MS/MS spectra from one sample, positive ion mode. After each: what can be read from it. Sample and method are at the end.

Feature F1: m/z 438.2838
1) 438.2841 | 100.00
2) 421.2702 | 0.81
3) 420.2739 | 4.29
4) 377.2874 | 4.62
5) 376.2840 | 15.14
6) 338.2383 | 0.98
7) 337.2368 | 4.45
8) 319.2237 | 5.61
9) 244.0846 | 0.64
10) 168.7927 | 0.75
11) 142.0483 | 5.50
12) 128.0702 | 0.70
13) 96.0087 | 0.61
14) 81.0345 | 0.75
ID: C22H41NNaO6+; most likely C22H41NO6 as [M+Na]+. No structure assigned. Estimated probability 0.98. RT 1114 s.
Peak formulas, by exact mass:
  81.0345 = C5H5O+
  96.0087 = C4H2NO2+
  142.0483 = C4H9NNaO3+
  337.2368 = C18H34NaO4+
  376.2840 = C21H39NNaO3+ (CH2O3 lost)
  420.2739 = C22H39NNaO5+ (H2O lost)
  438.2841 = C22H41NNaO6+ precursor
Structure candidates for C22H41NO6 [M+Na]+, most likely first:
  CC(O)C(NC(=O)CCCCCCCC1OC1CCCCCCCCO)C(=O)O (in silico), p=0.07
  CC(O)C(NC(=O)CCCCCCCCCCCCCCCCC(=O)O)C(=O)O (in silico), p=0.06
  something else, p=0.87

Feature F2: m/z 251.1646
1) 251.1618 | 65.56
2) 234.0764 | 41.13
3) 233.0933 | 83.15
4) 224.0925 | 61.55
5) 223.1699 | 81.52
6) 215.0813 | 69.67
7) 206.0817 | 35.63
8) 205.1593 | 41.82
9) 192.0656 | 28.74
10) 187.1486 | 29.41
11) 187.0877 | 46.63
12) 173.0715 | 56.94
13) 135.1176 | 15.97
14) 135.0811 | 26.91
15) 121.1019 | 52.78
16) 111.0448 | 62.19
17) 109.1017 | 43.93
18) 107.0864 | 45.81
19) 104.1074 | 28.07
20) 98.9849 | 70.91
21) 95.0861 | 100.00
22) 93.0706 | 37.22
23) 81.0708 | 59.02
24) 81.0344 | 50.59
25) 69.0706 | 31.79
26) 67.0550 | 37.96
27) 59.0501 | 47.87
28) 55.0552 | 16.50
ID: The ion is C15H23O3+. Estimated probability 0.98. RT 1117 s.
Peak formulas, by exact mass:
  55.0552 = C4H7+
  59.0501 = C3H7O+
  67.0550 = C5H7+
  69.0706 = C5H9+
  81.0344 = C5H5O+
  81.0708 = C6H9+
  93.0706 = C7H9+
  95.0861 = C7H11+
  107.0864 = C8H11+
  109.1017 = C8H13+
  111.0448 = C6H7O2+
  121.1019 = C9H13+
  135.0811 = C9H11O+
  135.1176 = C10H15+
  187.1486 = C14H19+ (CH2O2 + H2O lost)
  205.1593 = C14H21O+ (CH2O2 lost)
  223.1699 = C14H23O2+ (CO lost)

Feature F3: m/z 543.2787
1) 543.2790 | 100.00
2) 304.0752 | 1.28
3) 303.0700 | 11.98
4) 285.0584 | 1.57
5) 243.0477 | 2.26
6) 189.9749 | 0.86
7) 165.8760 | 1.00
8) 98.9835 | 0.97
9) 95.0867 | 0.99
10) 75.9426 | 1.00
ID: C25H44NaO11+; most likely C25H44O11 as [M+Na]+. No structure assigned. Another ion of the same compound would help confirm this. Estimated probability 0.93. RT 1118 s.
Peak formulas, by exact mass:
  95.0867 = C7H11+
  303.0700 = C10H16NaO9+
  543.2790 = C25H44NaO11+ precursor

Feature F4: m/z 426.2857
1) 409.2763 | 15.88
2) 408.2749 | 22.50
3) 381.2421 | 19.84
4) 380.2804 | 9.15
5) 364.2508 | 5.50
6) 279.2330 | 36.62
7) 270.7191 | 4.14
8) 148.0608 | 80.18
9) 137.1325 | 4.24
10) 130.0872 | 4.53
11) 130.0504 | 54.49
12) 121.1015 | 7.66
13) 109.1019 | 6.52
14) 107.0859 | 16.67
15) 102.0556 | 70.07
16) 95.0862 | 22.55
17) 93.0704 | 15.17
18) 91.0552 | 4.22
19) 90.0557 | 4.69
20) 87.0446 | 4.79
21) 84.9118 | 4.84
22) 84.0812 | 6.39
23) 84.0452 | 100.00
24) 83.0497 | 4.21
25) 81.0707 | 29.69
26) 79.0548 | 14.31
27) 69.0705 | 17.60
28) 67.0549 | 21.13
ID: Level 3: related to FA 19:2 amide of glutamic acid, with +O -CH2 (+1.9793 Da). So [M+H]+ of C23H39NO6. Treat the relationship as a lead only. RT 1129 s.
Peak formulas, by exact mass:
  67.0549 = C5H7+
  69.0705 = C5H9+
  79.0548 = C6H7+
  81.0707 = C6H9+
  83.0497 = C5H7O+
  84.0452 = C4H6NO+
  91.0552 = C7H7+
  93.0704 = C7H9+
  95.0862 = C7H11+
  102.0556 = C4H8NO2+
  107.0859 = C8H11+
  109.1019 = C8H13+
  121.1015 = C9H13+
  130.0504 = C5H8NO3+
  137.1325 = C10H17+
  148.0608 = C5H10NO4+
  279.2330 = C18H31O2+
  380.2804 = C22H38NO4+ (CH2O2 lost)

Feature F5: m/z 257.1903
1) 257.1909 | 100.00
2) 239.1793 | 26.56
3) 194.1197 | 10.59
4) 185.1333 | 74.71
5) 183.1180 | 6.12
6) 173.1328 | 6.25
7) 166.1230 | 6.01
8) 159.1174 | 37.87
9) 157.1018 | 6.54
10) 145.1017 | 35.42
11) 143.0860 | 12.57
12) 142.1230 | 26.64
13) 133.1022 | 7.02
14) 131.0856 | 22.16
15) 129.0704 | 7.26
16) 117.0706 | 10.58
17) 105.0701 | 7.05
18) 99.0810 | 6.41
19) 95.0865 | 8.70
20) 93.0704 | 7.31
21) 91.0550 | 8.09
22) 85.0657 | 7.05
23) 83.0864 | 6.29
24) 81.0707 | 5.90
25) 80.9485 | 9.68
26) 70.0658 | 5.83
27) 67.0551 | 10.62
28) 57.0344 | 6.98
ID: The ion is C18H25O+. Estimated probability 1.00. RT 1136 s.
Peak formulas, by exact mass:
  57.0344 = C3H5O+
  67.0551 = C5H7+
  81.0707 = C6H9+
  83.0864 = C6H11+
  85.0657 = C5H9O+
  91.0550 = C7H7+
  93.0704 = C7H9+
  95.0865 = C7H11+
  99.0810 = C6H11O+
  105.0701 = C8H9+
  117.0706 = C9H9+
  129.0704 = C10H9+
  131.0856 = C10H11+
  133.1022 = C10H13+
  143.0860 = C11H11+
  145.1017 = C11H13+
  157.1018 = C12H13+
  159.1174 = C12H15+ (C6H10O lost)
  173.1328 = C13H17+ (C5H8O lost)
  183.1180 = C14H15+ (C4H10O lost)
  185.1333 = C14H17+ (C4H8O lost)
  257.1909 = C18H25O+ precursor

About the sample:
Sample origin: Cyrtopodium glutiniferum
Mass spectrometer: Q Exactive Plus
Study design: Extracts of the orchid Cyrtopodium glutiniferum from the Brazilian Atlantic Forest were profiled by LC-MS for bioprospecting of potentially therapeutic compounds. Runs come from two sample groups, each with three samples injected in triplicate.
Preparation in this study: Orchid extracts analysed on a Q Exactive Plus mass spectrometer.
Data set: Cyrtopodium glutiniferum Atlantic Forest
